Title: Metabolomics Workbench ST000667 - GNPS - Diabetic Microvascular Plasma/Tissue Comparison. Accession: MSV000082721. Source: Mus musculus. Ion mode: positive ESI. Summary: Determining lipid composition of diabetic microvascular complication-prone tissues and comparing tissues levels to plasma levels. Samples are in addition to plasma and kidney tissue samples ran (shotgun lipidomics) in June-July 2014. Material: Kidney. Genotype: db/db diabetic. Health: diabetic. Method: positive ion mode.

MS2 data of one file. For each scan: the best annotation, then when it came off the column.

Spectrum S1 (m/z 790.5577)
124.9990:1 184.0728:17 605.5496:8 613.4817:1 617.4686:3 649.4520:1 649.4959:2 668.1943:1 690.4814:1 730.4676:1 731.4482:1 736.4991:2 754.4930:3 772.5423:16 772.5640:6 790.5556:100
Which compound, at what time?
Lipid: PS 36:1 (C42H80NO10P, [M+H]+). Observed at 3.5 min.
Peak assignments: 790.5556: precursor; 649.4959: C39H70O5P+ loss of C3H11NO5; 605.5496: C39H73O4+ loss of C3H8NO6P

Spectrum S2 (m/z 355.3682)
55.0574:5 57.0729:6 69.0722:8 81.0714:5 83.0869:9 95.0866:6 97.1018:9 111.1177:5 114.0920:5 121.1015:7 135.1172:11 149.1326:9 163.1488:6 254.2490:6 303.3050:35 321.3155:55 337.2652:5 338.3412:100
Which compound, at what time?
Best ion formula, uncertain: C22H47N2O+. Observed at 4.5 min.
Peak assignments: 338.3412: C22H44NO+ loss of NH3; 254.2490: C16H32NO+ loss of C6H15N; 163.1488: C12H19+ loss of C10H28N2O; 149.1326: C11H17+; 135.1172: C10H15+; 121.1015: C9H13+; 114.0920: C6H12NO+; 111.1177: C8H15+; 97.1018: C7H13+; 95.0866: C7H11+; 83.0869: C6H11+; 81.0714: C6H9+

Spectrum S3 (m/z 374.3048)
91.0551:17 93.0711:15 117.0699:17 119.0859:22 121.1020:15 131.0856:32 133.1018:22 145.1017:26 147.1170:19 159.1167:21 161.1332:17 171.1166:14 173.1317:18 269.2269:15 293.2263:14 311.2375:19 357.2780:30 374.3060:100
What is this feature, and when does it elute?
Best ion formula, uncertain: C24H40NO2+. Observed at 4.3 min.
Peak assignments: 374.3060: precursor; 357.2780: C24H37O2+ loss of NH3; 311.2375: C22H31O+ loss of C2H9NO; 293.2263: C22H29+ loss of C2H11NO2; 269.2269: C20H29+ loss of C4H11NO2; 173.1317: C13H17+; 171.1166: C13H15+; 161.1332: C12H17+; 159.1167: C12H15+; 147.1170: C11H15+; 145.1017: C11H13+; 133.1018: C10H13+; 131.0856: C10H11+; 121.1020: C9H13+; 119.0859: C9H11+; 117.0699: C9H9+; 93.0711: C7H9+; 91.0551: C7H7+

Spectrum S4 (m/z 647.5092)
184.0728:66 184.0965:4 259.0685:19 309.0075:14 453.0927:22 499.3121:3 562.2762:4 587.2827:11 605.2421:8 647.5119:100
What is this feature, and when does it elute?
Fragments are those of a sphingomyelin. Mass fits SM 30:1;O2, C35H71N2O6P, as [M+H]+. Sum composition; the individual chains are not resolved. Observed at 4.4 min.
Peak assignments: 647.5119: precursor; 184.0965: C9H14NO3+; 184.0728: C5H15NO4P+

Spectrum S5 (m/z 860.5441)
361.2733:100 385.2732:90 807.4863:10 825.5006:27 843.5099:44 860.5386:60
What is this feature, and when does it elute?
Best ion formula, uncertain: C48H79NO10P+. Observed at 4.8 min.
Peak assignments: 860.5386: precursor; 361.2733: C23H37O3+

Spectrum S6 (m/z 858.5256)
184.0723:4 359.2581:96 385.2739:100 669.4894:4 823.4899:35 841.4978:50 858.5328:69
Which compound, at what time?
Best ion formula, uncertain: C48H77NO10P+. Observed at 4.4 min.
Peak assignments: 858.5328: precursor; 841.4978: C48H74O10P+ loss of NH3; 823.4899: C48H72O9P+ loss of H2O + NH3; 359.2581: C23H35O3+

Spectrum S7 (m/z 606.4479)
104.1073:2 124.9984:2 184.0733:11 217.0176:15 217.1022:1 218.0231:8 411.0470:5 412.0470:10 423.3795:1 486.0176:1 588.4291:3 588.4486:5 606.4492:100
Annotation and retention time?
Level 3: LPC 24:1 | C32H64NO7P | [M+H]+. The chain is known only by its carbons and double bonds. Observed at 4.3 min.
Peak assignments: 606.4492: precursor; 184.0733: C5H15NO4P+; 104.1073: C5H14NO+

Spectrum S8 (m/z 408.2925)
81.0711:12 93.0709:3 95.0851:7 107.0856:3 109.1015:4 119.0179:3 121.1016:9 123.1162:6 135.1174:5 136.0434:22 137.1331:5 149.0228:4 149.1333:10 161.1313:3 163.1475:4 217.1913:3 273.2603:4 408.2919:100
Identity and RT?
Likely formula C24H41NO2S ([M+H]+, ion C24H42NO2S+). Class: Prenol lipids. Observed at 3.4 min.
Chance of each structure for C24H41NO2S [M+H]+: COC(=O)C(N)CSCC=C(C)CCC=C(C)CCC=C(C)CCC=C(C)C, p=33%; COC(=O)C(CS)NCC=C(C)CCC=C(C)CCC=C(C)CCC=C(C)C, p=5%; COC(=O)C(N)CSC(C=C(C)CCC=C(C)C)CC=C(C)CCC=C(C)C, p=3%; none of these, p=59%
Peak assignments: 408.2919: precursor; 163.1475: C12H19+; 149.1333: C11H17+; 137.1331: C10H17+; 136.0434: C4H10NO2S+; 135.1174: C10H15+; 123.1162: C9H15+; 121.1016: C9H13+; 109.1015: C8H13+; 107.0856: C8H11+; 95.0851: C7H11+; 93.0709: C7H9+; 81.0711: C6H9+

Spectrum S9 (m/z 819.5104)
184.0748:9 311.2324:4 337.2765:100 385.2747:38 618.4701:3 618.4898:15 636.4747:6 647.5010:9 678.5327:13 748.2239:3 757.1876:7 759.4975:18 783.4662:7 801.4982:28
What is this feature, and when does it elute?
Best ion formula, uncertain: C46H76O10P+. Observed at 4.8 min.
Peak assignments: 759.4975: C44H72O8P+ loss of C2H4O2; 337.2765: C21H37O3+

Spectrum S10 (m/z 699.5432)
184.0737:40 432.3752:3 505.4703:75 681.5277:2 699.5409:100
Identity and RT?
SM 34:3;O2, C39H75N2O6P, [M+H]+; sphingomyelin by its class-specific fragments. Observed at 4.8 min.
Peak assignments: 699.5409: precursor; 505.4703: C32H61N2O2+ loss of C7H15O4P; 184.0737: C5H15NO4P+

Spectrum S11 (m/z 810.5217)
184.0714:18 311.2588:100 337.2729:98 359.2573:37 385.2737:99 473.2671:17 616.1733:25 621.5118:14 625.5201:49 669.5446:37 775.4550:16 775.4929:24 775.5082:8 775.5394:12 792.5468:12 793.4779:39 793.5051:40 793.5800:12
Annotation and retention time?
Level 3: PS 38:5 | C44H76NO10P | [M+H]+. Observed at 4.5 min.
Peak assignments: 793.5051: C44H74O10P+ loss of NH3; 775.4929: C44H72O9P+ loss of H2O + NH3; 669.5446: C43H73O5+ loss of CH4NO5P; 621.5118: C38H69O6+ loss of C6H8NO4P; 473.2671: C24H42O7P+; 359.2573: C23H35O3+; 337.2729: C21H37O3+; 311.2588: C19H35O3+
